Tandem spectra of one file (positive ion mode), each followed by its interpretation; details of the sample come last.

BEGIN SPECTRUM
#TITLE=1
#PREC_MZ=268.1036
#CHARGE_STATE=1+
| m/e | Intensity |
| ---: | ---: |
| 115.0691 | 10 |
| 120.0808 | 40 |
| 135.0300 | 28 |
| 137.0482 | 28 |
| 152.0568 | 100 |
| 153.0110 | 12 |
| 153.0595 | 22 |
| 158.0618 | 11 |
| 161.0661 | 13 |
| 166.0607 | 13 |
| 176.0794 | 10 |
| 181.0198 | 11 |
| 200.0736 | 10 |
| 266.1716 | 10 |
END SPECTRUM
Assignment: Composition C10H14N5O4+; not identified further. RT = 83 s.
Ranked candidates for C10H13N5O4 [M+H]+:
  0.25 2'-Deoxyguanosine, N=c1nc(O)c2ncn(C3CC(O)C(CO)O3)c2[nH]1
  0.15 Nc1nc(=O)c2ncn(C3OC(CO)CC3O)c2[nH]1
  0.04 5-[6-(hydroxyamino)purin-9-yl]-2-(hydroxymethyl)oxolan-3-ol, OCC1OC(n2cnc3c(NO)ncnc32)CC1O
  0.03 C=C(CO)OCOCn1cnc2c(=O)[nH]c(N)nc21 (in silico)
  0.53 not listed

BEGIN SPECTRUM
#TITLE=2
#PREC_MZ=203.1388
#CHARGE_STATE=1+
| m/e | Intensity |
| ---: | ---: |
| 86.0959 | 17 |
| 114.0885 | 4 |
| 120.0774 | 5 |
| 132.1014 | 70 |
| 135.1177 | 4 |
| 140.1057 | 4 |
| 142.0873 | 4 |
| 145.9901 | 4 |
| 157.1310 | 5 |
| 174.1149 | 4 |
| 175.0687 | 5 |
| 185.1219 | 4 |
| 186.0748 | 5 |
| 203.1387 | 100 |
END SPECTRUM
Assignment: Likely formula C9H18N2O3 ([M+H]+, ion C9H19N2O3+). Likely class: Carboxylic acids and derivatives. RT = 92 s.
Ranked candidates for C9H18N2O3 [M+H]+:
  0.21 Ala-Ile, CCC(C)C(NC(=O)C(C)N)C(=O)O
  0.09 Ala-Leu, CC(C)CC(NC(=O)C(C)N)C(=O)O
  0.70 not listed

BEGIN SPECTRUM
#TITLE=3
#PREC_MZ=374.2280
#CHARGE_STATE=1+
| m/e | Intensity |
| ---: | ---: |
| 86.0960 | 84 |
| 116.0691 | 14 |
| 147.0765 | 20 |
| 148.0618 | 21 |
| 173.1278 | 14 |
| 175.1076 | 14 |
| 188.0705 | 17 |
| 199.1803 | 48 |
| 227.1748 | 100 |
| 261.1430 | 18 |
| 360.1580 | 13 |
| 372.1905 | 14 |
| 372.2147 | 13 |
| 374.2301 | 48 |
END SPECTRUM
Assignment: Likely formula C17H31N3O6 ([M+H]+, ion C17H32N3O6+). RT = 117 s.
Ranked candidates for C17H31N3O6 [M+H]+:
  0.09 Leu-Leu-Glu, CC(C)CC(N)C(=O)NC(CC(C)C)C(=O)NC(CCC(=O)O)C(=O)O
  0.05 Ile-Ile-Glu, CCC(C)C(N)C(=O)NC(C(=O)NC(CCC(=O)O)C(=O)O)C(C)CC
  0.04 Leu-Ile-Glu, CCC(C)C(NC(=O)C(N)CC(C)C)C(=O)NC(CCC(=O)O)C(=O)O
  0.04 Ile-Leu-Glu, CCC(C)C(N)C(=O)NC(CC(C)C)C(=O)NC(CCC(=O)O)C(=O)O
  0.78 not listed

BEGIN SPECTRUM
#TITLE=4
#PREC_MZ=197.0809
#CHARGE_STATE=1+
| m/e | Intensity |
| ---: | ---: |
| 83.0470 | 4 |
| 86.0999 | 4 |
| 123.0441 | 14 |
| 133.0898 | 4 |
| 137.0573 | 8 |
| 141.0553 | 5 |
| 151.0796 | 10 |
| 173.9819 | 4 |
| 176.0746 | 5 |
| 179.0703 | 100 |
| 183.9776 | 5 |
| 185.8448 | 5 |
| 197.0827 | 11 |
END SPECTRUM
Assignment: Likely formula C10H12O4 ([M+H]+, ion C10H13O4+). RT = 133 s.
Ranked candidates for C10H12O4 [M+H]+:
  0.07 Xanthoxylin, COc1cc(O)c(C(C)=O)c(OC)c1
  0.04 Divaric acid, CCCc1cc(O)cc(O)c1C(=O)O
  0.89 not listed

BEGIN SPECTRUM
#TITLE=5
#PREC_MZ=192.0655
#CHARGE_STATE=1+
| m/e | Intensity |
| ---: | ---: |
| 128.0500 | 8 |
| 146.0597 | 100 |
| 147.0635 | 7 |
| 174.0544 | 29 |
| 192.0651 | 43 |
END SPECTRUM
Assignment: Composition C10H10NO3+; not identified further. RT = 138 s

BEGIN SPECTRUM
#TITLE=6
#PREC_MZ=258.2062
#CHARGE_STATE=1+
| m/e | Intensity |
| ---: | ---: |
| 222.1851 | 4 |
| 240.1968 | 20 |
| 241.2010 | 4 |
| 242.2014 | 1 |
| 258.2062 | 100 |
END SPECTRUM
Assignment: Likely formula C14H27NO3 ([M+H]+, ion C14H28NO3+). RT = 148 s.
Ranked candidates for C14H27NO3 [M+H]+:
  0.21 CC1NC(CCCCCCCC(=O)O)CCC1O
  0.79 not listed

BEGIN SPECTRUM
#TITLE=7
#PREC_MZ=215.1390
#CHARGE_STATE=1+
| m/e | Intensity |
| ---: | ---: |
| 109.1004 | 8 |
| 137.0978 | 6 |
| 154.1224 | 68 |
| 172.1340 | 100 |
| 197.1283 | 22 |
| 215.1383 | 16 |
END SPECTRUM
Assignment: Composition C10H19N2O3+; not identified further. RT = 148 s

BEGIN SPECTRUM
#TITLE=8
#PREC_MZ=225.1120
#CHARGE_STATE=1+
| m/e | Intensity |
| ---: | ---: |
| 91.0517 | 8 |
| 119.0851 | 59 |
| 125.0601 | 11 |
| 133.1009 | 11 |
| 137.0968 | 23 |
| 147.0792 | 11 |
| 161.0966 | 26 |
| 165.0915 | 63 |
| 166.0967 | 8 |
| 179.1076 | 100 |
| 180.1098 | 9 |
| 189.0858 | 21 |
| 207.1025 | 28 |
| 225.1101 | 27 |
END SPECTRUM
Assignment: Composition C12H17O4+; not identified further. RT = 154 s

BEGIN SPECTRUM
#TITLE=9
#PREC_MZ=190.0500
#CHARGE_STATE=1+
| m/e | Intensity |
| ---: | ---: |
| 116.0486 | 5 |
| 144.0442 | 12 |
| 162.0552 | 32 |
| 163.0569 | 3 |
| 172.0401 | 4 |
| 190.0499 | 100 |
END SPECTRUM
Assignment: Tentative: Kynurenic acid (C10H7NO3, [M+H]+), O=C(O)c1cc(=O)c2ccccc2[nH]1, or a close isomer. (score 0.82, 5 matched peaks). RT = 180 s

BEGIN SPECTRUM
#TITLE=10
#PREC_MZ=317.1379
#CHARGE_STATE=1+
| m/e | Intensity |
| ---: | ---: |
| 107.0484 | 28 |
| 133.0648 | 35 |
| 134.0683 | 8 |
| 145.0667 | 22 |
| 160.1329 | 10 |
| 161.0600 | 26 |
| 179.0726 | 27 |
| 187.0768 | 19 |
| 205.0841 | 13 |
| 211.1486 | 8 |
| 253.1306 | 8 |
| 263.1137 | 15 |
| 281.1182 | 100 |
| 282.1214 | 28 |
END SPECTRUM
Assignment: Composition C18H21O5+; not identified further. This ion alone may not settle the call. RT = 191 s

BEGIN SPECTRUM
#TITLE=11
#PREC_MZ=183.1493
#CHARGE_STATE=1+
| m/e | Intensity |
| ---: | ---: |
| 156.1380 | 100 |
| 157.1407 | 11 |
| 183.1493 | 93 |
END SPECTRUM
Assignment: Likely formula C10H18N2O ([M+H]+, ion C10H19N2O+). RT = 203 s

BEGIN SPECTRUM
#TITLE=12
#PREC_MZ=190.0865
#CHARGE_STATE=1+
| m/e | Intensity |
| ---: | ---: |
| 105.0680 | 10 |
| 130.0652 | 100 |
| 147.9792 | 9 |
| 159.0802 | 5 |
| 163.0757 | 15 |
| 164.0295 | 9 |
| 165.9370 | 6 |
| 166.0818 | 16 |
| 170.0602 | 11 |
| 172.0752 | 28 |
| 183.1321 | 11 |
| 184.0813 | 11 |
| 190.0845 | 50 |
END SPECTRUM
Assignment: Likely formula C11H11NO2 ([M+H]+, ion C11H12NO2+). RT = 224 s.
Ranked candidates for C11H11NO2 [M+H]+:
  0.43 Indole-3-propionic acid, O=C(O)CCc1c[nH]c2ccccc12
  0.57 not listed

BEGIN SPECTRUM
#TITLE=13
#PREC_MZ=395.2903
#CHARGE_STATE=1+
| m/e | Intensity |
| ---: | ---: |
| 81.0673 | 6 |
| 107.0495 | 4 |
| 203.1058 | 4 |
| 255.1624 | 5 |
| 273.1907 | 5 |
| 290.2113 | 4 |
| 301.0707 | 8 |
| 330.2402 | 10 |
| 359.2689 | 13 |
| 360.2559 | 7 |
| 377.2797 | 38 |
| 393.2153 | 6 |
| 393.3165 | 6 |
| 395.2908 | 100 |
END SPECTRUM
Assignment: Composition C22H39N2O4+; not identified further. RT = 296 s

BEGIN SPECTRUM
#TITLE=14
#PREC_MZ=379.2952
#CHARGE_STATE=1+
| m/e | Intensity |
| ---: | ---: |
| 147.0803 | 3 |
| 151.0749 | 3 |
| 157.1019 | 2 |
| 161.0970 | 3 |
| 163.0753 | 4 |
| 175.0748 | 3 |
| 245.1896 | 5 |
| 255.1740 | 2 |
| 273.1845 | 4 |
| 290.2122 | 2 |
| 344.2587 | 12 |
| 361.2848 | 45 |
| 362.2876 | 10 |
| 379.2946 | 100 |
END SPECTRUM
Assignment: Tentative composition C22H39N2O3+. RT = 304 s

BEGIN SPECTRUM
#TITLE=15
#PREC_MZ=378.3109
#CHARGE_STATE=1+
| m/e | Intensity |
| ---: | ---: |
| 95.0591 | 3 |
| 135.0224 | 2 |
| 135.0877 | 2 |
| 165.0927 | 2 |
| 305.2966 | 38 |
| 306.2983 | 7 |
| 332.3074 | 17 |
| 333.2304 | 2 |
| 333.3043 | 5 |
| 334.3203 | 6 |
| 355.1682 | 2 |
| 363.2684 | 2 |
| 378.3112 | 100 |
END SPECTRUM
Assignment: Likely formula C22H39N3O2 ([M+H]+, ion C22H40N3O2+). RT = 366 s.
Ranked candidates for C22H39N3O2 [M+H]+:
  0.19 CCCCCCCCCCCCCCCC1NC(C(=O)O)Cc2[nH]cnc21 (in silico)
  0.81 not listed

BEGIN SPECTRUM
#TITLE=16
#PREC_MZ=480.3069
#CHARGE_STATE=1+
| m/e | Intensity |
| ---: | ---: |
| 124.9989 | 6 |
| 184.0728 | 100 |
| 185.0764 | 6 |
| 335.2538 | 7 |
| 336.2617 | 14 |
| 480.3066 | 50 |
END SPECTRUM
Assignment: [M+H]+ of LPC 15:1, C23H46NO7P (rule-based lipid annotation). RT = 394 s

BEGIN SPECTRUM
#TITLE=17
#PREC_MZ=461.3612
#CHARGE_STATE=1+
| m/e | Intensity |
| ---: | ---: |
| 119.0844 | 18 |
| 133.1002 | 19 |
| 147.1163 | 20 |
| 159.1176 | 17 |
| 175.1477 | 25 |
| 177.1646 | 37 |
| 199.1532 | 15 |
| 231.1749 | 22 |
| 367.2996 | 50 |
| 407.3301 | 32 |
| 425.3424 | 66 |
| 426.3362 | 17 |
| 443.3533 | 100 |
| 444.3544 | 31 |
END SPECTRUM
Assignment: Composition C29H49O4+; not identified further. RT = 400 s

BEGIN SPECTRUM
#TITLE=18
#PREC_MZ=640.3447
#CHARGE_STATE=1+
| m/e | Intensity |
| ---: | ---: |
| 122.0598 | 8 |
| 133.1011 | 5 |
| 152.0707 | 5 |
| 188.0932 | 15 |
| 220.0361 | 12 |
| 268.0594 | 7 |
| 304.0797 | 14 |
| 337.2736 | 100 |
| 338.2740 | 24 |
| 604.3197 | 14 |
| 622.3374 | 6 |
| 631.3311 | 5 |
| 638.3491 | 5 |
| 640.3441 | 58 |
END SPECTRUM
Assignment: Likely formula C29H54NO12P ([M+H]+, ion C29H55NO12P+). RT = 409 s.
Ranked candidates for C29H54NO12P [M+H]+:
  0.19 CCCCCC=CCC=CCCCCCCCC(=O)OC(CO)COP(=O)(O)OCCNCC1(O)OCC(O)C(O)C1O
  0.18 CCCCCC=CCC=CCCCCCCCC(=O)OCC(O)COP(=O)(O)OCCNCC1(O)OCC(O)C(O)C1O
  0.63 not listed

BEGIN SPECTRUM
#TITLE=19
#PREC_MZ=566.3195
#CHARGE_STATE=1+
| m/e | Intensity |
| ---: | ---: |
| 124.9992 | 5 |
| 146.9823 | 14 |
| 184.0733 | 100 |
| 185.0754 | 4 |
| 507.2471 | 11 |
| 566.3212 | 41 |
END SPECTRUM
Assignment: Composition C28H50NNaO7P+; not identified further. RT = 426 s

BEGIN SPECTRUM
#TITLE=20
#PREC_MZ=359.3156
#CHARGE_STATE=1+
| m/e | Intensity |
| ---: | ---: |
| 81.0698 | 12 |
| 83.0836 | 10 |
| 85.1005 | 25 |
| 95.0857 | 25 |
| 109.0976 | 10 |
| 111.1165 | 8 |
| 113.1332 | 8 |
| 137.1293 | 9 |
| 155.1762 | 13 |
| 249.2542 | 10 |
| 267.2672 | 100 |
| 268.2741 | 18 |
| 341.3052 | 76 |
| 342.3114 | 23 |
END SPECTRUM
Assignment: Composition C21H43O4+; not identified further. RT = 636 s

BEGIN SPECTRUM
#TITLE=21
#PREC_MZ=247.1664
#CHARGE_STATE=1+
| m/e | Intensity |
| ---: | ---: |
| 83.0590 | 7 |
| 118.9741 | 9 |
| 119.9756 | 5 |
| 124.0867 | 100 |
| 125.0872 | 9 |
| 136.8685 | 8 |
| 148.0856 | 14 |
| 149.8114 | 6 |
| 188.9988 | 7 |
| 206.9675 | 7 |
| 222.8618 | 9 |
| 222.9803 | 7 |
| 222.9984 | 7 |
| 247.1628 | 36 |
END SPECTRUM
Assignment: Composition C12H19N6+; not identified further. RT = 881 s

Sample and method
Sample origin: Mus musculus
MS platform: maXis
Preparation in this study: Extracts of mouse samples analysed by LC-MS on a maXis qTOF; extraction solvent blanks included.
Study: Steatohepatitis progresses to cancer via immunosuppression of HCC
